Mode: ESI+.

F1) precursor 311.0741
- Mz 80.9478 Int 3
- Mz 89.0596 Int 3
- Mz 133.0856 Int 2
- Mz 135.0417 Int 100 <C6H8NaO2+>
- Mz 136.0449 Int 3
- Mz 136.0756 Int 4
- Mz 164.9205 Int 2
- Mz 165.0545 Int 5 <C9H9O3+>
- Mz 182.0813 Int 8
- Mz 199.0211 Int 9 <C6H8NaO6+>
- Mz 203.0225 Int 3
- Mz 221.0333 Int 3
- Mz 270.9662 Int 3
- Mz 287.9219 Int 2
- Mz 288.9280 Int 9
- Mz 311.0738 Int 24 <C12H16NaO8+ (precursor)>
Interpretation: Likely formula C12H16O8 ([M+Na]+, ion C12H16NaO8+). Energy setting: 20.

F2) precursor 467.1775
- Mz 84.0444 Int 5 <C4H6NO+>
- Mz 88.0394 Int 46 <C3H6NO2+>
- Mz 102.0550 Int 7 <C4H8NO2+>
- Mz 110.0712 Int 6 <C5H8N3+>
- Mz 120.0808 Int 100 <C8H10N+>
- Mz 121.0840 Int 6
- Mz 141.0658 Int 5 <C6H9N2O2+>
- Mz 166.0862 Int 76 <C9H12NO2+>
- Mz 169.0607 Int 24 <C7H9N2O3+>
- Mz 173.0555 Int 5 <C6H9N2O4+>
- Mz 221.0920 Int 6 <C11H13N2O3+>
- Mz 235.1076 Int 12 <C12H15N2O3+>
- Mz 238.0822 Int 5 <C10H12N3O4+>
- Mz 246.0759 Int 8 <C13H12NO4+>
- Mz 256.0928 Int 7 <C10H14N3O5+>
- Mz 263.1025 Int 7 <C13H15N2O4+>
- Mz 281.1132 Int 20 <C13H17N2O5+>
- Mz 284.0875 Int 23 <C11H14N3O6+>
Interpretation: Likely formula C20H26N4O9 ([M+H]+, ion C20H27N4O9+). Energy setting: 30.
Structure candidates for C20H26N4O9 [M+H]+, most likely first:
  NC(CCC(=O)O)C(=O)NCC(=O)NC(CC(=O)O)C(=O)NC(Cc1ccccc1)C(=O)O (in silico): 0.20
  none of these: 0.80

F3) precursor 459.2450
- Mz 56.0498 Int 2
- Mz 70.0654 Int 100 <C4H8N+>
- Mz 71.0687 Int 3
- Mz 74.0603 Int 7 <C3H8NO+>
- Mz 84.0447 Int 5 <C4H6NO+>
- Mz 84.0810 Int 2
- Mz 86.0967 Int 3
- Mz 101.0712 Int 3
- Mz 102.0551 Int 5 <C4H8NO2+>
- Mz 140.0707 Int 10 <C7H10NO2+>
- Mz 168.0657 Int 2
- Mz 203.1027 Int 3
- Mz 229.1547 Int 5 <C11H21N2O3+>
Interpretation: The ion is C20H35N4O8+. Energy setting: 50.

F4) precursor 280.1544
- Mz 60.0801 Int 1 <C3H10N+>
- Mz 85.0278 Int 1 <C4H5O2+>
- Mz 149.0228 Int 1 <C8H5O3+>
- Mz 221.0806 Int 2 <C12H13O4+ (loss of C3H9N)>
- Mz 280.1542 Int 100 <C15H22NO4+ (precursor)>
Interpretation: The ion is C15H22NO4+. Energy setting: 10.

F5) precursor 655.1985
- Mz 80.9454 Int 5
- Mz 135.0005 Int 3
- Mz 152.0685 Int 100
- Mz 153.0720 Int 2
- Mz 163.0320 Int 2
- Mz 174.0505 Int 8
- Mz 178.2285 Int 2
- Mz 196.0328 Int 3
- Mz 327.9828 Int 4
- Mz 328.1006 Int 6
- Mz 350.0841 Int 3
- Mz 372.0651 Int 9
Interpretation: The ion is C28H35N2O16+. Likely class: Organooxygen compounds. Energy setting: 30.
Structure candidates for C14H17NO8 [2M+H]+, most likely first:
  Acetaminophen glucuronide, CC(=O)Nc1ccc(OC2OC(C(=O)O)C(O)C(O)C2O)cc1: 0.30
  none of these: 0.70

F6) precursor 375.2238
- Mz 72.0806 Int 5 <C4H10N+>
- Mz 86.0963 Int 100 <C5H12N+>
- Mz 87.0995 Int 2
- Mz 129.1021 Int 34 <C6H13N2O+>
- Mz 157.0970 Int 18 <C7H13N2O2+>
- Mz 201.1232 Int 9 <C9H17N2O3+>
- Mz 219.1338 Int 34 <C9H19N2O4+>
- Mz 225.1599 Int 3
- Mz 270.1811 Int 3
Interpretation: Likely formula C16H30N4O6 ([M+H]+, ion C16H31N4O6+). Energy setting: 25.
Structure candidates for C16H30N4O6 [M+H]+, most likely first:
  CC(C)CC(NC(=O)C(NC(=O)CN)C(C)C)C(=O)NC(CO)C(=O)O (in silico): 0.06
  CCC(C)C(NC(=O)C(NC(=O)CN)C(C)C)C(=O)NC(CO)C(=O)O (in silico): 0.04
  none of these: 0.90

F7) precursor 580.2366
- Mz 87.0557 Int 9 <C3H7N2O+>
- Mz 187.0716 Int 8 <C7H11N2O4+>
- Mz 234.1241 Int 8 <C12H16N3O2+>
- Mz 262.1189 Int 20 <C13H16N3O3+>
- Mz 280.1295 Int 31 <C13H18N3O4+>
- Mz 301.1145 Int 60 <C11H17N4O6+>
- Mz 377.1452 Int 7
- Mz 394.1721 Int 27 <C17H24N5O6+>
- Mz 420.1879 Int 69 <C19H26N5O6+>
- Mz 421.1910 Int 9
- Mz 431.1556 Int 6 <C20H23N4O7+>
- Mz 448.1827 Int 100 <C20H26N5O7+>
- Mz 449.1866 Int 14
- Mz 545.1988 Int 5 <C24H29N6O9+ (loss of H2O + NH3)>
- Mz 546.1824 Int 5
- Mz 562.2254 Int 11 <C24H32N7O9+ (loss of H2O)>
- Mz 563.2093 Int 27 <C24H31N6O10+ (loss of NH3)>
- Mz 580.2363 Int 61 <C24H34N7O10+ (precursor)>
Interpretation: Likely formula C24H33N7O10 ([M+H]+, ion C24H34N7O10+). Energy setting: 20.

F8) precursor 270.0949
- Mz 57.0701 Int 2 <C4H9+>
- Mz 69.0701 Int 2 <C5H9+>
- Mz 81.0700 Int 2 <C6H9+>
- Mz 83.0857 Int 1 <C6H11+>
- Mz 95.0857 Int 2 <C7H11+>
- Mz 96.0421 Int 2 <C3H7NNaO+>
- Mz 124.0369 Int 1 <C4H7NNaO2+>
- Mz 142.0475 Int 24 <C4H9NNaO3+>
- Mz 169.0472 Int 21 <C6H10NaO4+>
- Mz 189.0071 Int 1
- Mz 203.0225 Int 1
- Mz 207.0160 Int 2
- Mz 208.0945 Int 13 <C9H15NNaO3+ (loss of CH2O3)>
- Mz 213.0110 Int 3
- Mz 219.0176 Int 3
- Mz 226.0687 Int 3 <C8H13NNaO5+ (loss of C2H4O)>
- Mz 252.0842 Int 16 <C10H15NNaO5+ (loss of H2O)>
- Mz 270.0947 Int 100 <C10H17NNaO6+ (precursor)>
Interpretation: Likely formula C10H17NO6 ([M+Na]+, ion C10H17NNaO6+). Energy setting: 25.

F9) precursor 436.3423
- Mz 57.0701 Int 11 <C4H9+>
- Mz 70.0653 Int 5
- Mz 71.0858 Int 9 <C5H11+>
- Mz 84.0447 Int 7
- Mz 84.0808 Int 4
- Mz 86.0966 Int 10
- Mz 110.0716 Int 11
- Mz 110.0964 Int 3
- Mz 132.0808 Int 4
- Mz 140.0684 Int 7
- Mz 149.0235 Int 100 <C8H5O3+>
- Mz 150.0267 Int 4
- Mz 154.0863 Int 19 <C8H12NO2+>
- Mz 155.0898 Int 4
- Mz 176.1071 Int 5 <C11H14NO+>
- Mz 188.0705 Int 3
- Mz 197.1284 Int 7
- Mz 222.1125 Int 3
Interpretation: Likely formula C26H42O4 ([M+NH4]+, ion C26H46NO4+). Energy setting: 50.

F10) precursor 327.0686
- Mz 89.0588 Int 12 <C4H9O2+>
- Mz 98.9832 Int 4
- Mz 133.0851 Int 11 <C6H13O3+>
- Mz 151.0358 Int 100 <C6H8NaO3+>
- Mz 152.0392 Int 4
- Mz 164.9197 Int 4
- Mz 177.1112 Int 3
- Mz 194.0667 Int 3
- Mz 199.0208 Int 10 <C6H8NaO6+>
- Mz 245.0327 Int 3
- Mz 280.9054 Int 2
- Mz 280.9235 Int 3
- Mz 285.0258 Int 3
- Mz 298.9362 Int 9
- Mz 303.9212 Int 5
- Mz 306.1346 Int 2
- Mz 316.9474 Int 3
- Mz 327.0696 Int 35 <C12H16NaO9+ (precursor)>
Interpretation: Likely formula C12H16O9 ([M+Na]+, ion C12H16NaO9+). Energy setting: 20.

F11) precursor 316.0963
- Mz 56.9644 Int 2
- Mz 84.9593 Int 2
- Mz 100.0213 Int 96 <C4H6NS+>
- Mz 130.0495 Int 2
- Mz 140.0339 Int 10 <C6H6NO3+>
- Mz 157.0427 Int 4 <C6H9N2OS+>
- Mz 158.0267 Int 7 <C6H8NO2S+>
- Mz 175.0534 Int 7 <C6H11N2O2S+>
- Mz 191.0589 Int 2
- Mz 192.9104 Int 2
- Mz 203.0483 Int 100 <C7H11N2O3S+>
- Mz 204.0520 Int 4
- Mz 208.0051 Int 2
- Mz 213.0690 Int 47 <C9H13N2O2S+>
- Mz 214.0723 Int 2
- Mz 287.9622 Int 6
- Mz 316.0968 Int 3 <C12H18N3O5S+ (precursor)>
Interpretation: Likely formula C12H17N3O5S ([M+H]+, ion C12H18N3O5S+). Likely class: Carboxylic acids and derivatives. Energy setting: 30.

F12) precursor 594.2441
- Mz 166.0534 Int 18 <C5H12NO3S+>
- Mz 171.1130 Int 6 <C8H15N2O2+>
- Mz 188.0707 Int 8 <C11H10NO2+>
- Mz 205.0973 Int 9 <C11H13N2O2+>
- Mz 259.0926 Int 7 <C10H15N2O6+>
- Mz 277.0853 Int 25
- Mz 295.0959 Int 30
- Mz 300.1555 Int 11 <C13H22N3O5+>
- Mz 316.1140 Int 8 <C12H18N3O7+>
- Mz 401.2030 Int 6 <C17H29N4O7+>
- Mz 406.1278 Int 14 <C15H24N3O8S+>
- Mz 424.1384 Int 6 <C15H26N3O9S+>
- Mz 429.1979 Int 41 <C18H29N4O8+>
- Mz 430.2013 Int 4
- Mz 481.1598 Int 9 <C17H29N4O10S+>
- Mz 530.2457 Int 5 <C22H36N5O10+ (loss of CH4OS)>
- Mz 576.2335 Int 10 <C23H38N5O10S+ (loss of H2O)>
- Mz 594.2439 Int 100 <C23H40N5O11S+ (precursor)>
Interpretation: Likely formula C23H39N5O11S ([M+H]+, ion C23H40N5O11S+). Energy setting: 20.

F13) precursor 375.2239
- Mz 72.0806 Int 4
- Mz 86.0964 Int 100 <C5H12N+>
- Mz 87.0996 Int 3
- Mz 129.1021 Int 26 <C6H13N2O+>
- Mz 157.0970 Int 27 <C7H13N2O2+>
- Mz 201.1233 Int 15 <C9H17N2O3+>
- Mz 219.1338 Int 79 <C9H19N2O4+>
- Mz 220.1372 Int 4
- Mz 225.1597 Int 10 <C12H21N2O2+>
- Mz 270.1811 Int 20 <C13H24N3O3+>
- Mz 357.2131 Int 7 <C16H29N4O5+ (loss of H2O)>
Interpretation: Likely formula C16H30N4O6 ([M+H]+, ion C16H31N4O6+). Energy setting: 20.
Structure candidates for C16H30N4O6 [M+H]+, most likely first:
  CC(C)CC(NC(=O)C(NC(=O)CN)C(C)C)C(=O)NC(CO)C(=O)O (in silico): 0.06
  CCC(C)C(NC(=O)C(NC(=O)CN)C(C)C)C(=O)NC(CO)C(=O)O (in silico): 0.04
  none of these: 0.90

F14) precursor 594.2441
- Mz 86.0968 Int 29 <C5H12N+>
- Mz 102.0553 Int 30 <C4H8NO2+>
- Mz 166.0534 Int 93 <C5H12NO3S+>
- Mz 171.1130 Int 42 <C8H15N2O2+>
- Mz 187.0715 Int 25 <C7H11N2O4+>
- Mz 188.0707 Int 21 <C11H10NO2+>
- Mz 195.0767 Int 8 <C9H11N2O3+>
- Mz 213.0872 Int 39 <C9H13N2O4+>
- Mz 241.0820 Int 11 <C10H13N2O5+>
- Mz 259.0748 Int 24
- Mz 259.0925 Int 17 <C10H15N2O6+>
- Mz 277.0854 Int 100
- Mz 295.0960 Int 30
- Mz 300.1555 Int 34 <C13H22N3O5+>
- Mz 316.1139 Int 25 <C12H18N3O7+>
- Mz 388.1173 Int 15 <C15H22N3O7S+>
- Mz 406.1278 Int 12 <C15H24N3O8S+>
- Mz 429.1980 Int 12 <C18H29N4O8+>
Interpretation: Likely formula C23H39N5O11S ([M+H]+, ion C23H40N5O11S+). Likely class: Polypeptides. Energy setting: 30.

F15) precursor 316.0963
- Mz 100.0210 Int 6 <C4H6NS+>
- Mz 203.0482 Int 100 <C7H11N2O3S+>
- Mz 204.0520 Int 4
- Mz 213.0690 Int 33 <C9H13N2O2S+>
- Mz 247.0851 Int 2
- Mz 316.0963 Int 37 <C12H18N3O5S+ (precursor)>
Interpretation: Likely formula C12H17N3O5S ([M+H]+, ion C12H18N3O5S+). Energy setting: 20.

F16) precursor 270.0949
- Mz 57.0701 Int 1 <C4H9+>
- Mz 95.0857 Int 1 <C7H11+>
- Mz 142.0476 Int 8 <C4H9NNaO3+>
- Mz 169.0472 Int 7 <C6H10NaO4+>
- Mz 203.0225 Int 1
- Mz 207.0159 Int 1
- Mz 208.0945 Int 6 <C9H15NNaO3+ (loss of CH2O3)>
- Mz 213.0111 Int 1
- Mz 219.0177 Int 1
- Mz 226.0687 Int 1 <C8H13NNaO5+ (loss of C2H4O)>
- Mz 252.0843 Int 8 <C10H15NNaO5+ (loss of H2O)>
- Mz 270.0949 Int 100 <C10H17NNaO6+ (precursor)>
Interpretation: Likely formula C10H17NO6 ([M+Na]+, ion C10H17NNaO6+). Energy setting: 20.

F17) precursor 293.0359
- Mz 56.0491 Int 9 <C3H6N+>
- Mz 56.9644 Int 7
- Mz 70.0648 Int 6 <C4H8N+>
- Mz 132.0441 Int 11 <C8H6NO+>
- Mz 133.0520 Int 20 <C5H10ClN2+>
- Mz 134.0598 Int 71 <C8H8NO+>
- Mz 135.0676 Int 80
- Mz 136.0755 Int 13 <C8H10NO+>
- Mz 142.0052 Int 8 <C6H5ClNO+>
- Mz 156.0208 Int 7 <C7H7ClNO+>
- Mz 160.0755 Int 10 <C10H10NO+>
- Mz 161.0835 Int 8 <C7H14ClN2+>
- Mz 170.0365 Int 100 <C8H9ClNO+>
- Mz 177.1021 Int 10 <C10H13N2O+>
- Mz 178.1101 Int 7
- Mz 196.0522 Int 12 <C10H11ClNO+ (loss of H3NO3S)>
- Mz 211.0632 Int 10 <C10H12ClN2O+ (loss of H2O3S)>
- Mz 213.0788 Int 56 <C10H14ClN2O+ (loss of SO3)>
Interpretation: Likely formula C10H13ClN2O4S ([M+H]+, ion C10H14ClN2O4S+). Energy setting: 50.
Structure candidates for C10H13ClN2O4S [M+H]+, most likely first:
  O=S(=O)(O)Oc1ccc(N2CCNCC2)cc1Cl (in silico): 0.09
  O=S(=O)(O)Oc1cc(N2CCNCC2)ccc1Cl (in silico): 0.03
  none of these: 0.88

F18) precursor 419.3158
- Mz 57.0700 Int 35 <C4H9+>
- Mz 60.0443 Int 12
- Mz 71.0856 Int 91 <C5H11+>
- Mz 84.9596 Int 13
- Mz 85.1013 Int 50 <C6H13+>
- Mz 149.0233 Int 100 <C8H5O3+>
- Mz 161.0185 Int 9
- Mz 278.8886 Int 13
- Mz 308.8076 Int 10
- Mz 318.7923 Int 9
- Mz 336.8030 Int 22
- Mz 346.7899 Int 12
- Mz 350.8026 Int 14
- Mz 350.8269 Int 12
- Mz 352.8212 Int 12
- Mz 355.8062 Int 21
- Mz 368.8115 Int 9
- Mz 368.8377 Int 20
Interpretation: The ion is C26H43O4+. Energy setting: 25.
Structure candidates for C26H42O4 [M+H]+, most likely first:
  Maxacalcitol, C=C1C(=CC=C2CCCC3(C)C2CCC3C(C)OCCC(C)(C)O)CC(O)CC1O: 0.24
  Diisononyl phthalate, CC(C)CCCCCCOC(=O)c1ccccc1C(=O)OCCCCCCC(C)C: 0.08
  Octyl decyl phthalate, CCCCCCCCCCOC(=O)c1ccccc1C(=O)OCCCCCCCC: 0.05
  none of these: 0.63

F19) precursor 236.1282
- Mz 132.0808 Int 7 <C9H10N+>
- Mz 178.0863 Int 100 <C10H12NO2+ (loss of C3H6O)>
- Mz 179.0897 Int 5
- Mz 190.1227 Int 3
- Mz 195.1128 Int 3
- Mz 213.9227 Int 7
- Mz 231.9331 Int 2
- Mz 236.1281 Int 71 <C13H18NO3+ (precursor)>
Interpretation: Likely formula C13H17NO3 ([M+H]+, ion C13H18NO3+). Likely class: Carboxylic acids and derivatives. Energy setting: 10.
Structure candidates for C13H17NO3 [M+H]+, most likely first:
  2-(3-oxobutylamino)-3-phenylpropanoic acid, CC(=O)CCNC(Cc1ccccc1)C(=O)O: 0.50
  none of these: 0.50

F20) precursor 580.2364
- Mz 87.0556 Int 41 <C3H7N2O+>
- Mz 120.0811 Int 10 <C8H10N+>
- Mz 133.0609 Int 9 <C4H9N2O3+>
- Mz 156.0770 Int 7 <C6H10N3O2+>
- Mz 159.0767 Int 10 <C6H11N2O3+>
- Mz 187.0715 Int 36 <C7H11N2O4+>
- Mz 207.1130 Int 7 <C11H15N2O2+>
- Mz 234.1239 Int 39 <C12H16N3O2+>
- Mz 262.1187 Int 39 <C13H16N3O3+>
- Mz 273.1195 Int 7 <C10H17N4O5+>
- Mz 280.1293 Int 39 <C13H18N3O4+>
- Mz 301.1144 Int 100 <C11H17N4O6+>
- Mz 377.1457 Int 12 <C17H21N4O6+>
- Mz 394.1722 Int 15 <C17H24N5O6+>
- Mz 403.1605 Int 15
- Mz 420.1876 Int 52
- Mz 448.1826 Int 38 <C20H26N5O7+>
- Mz 563.2090 Int 12 <C24H31N6O10+ (loss of NH3)>
Interpretation: Likely formula C24H33N7O10 ([M+H]+, ion C24H34N7O10+). Energy setting: 25.

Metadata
Species named by the depositors: Homo sapiens
Data set: Recurrent unidentified spectra of human plasma (consensus spectra)
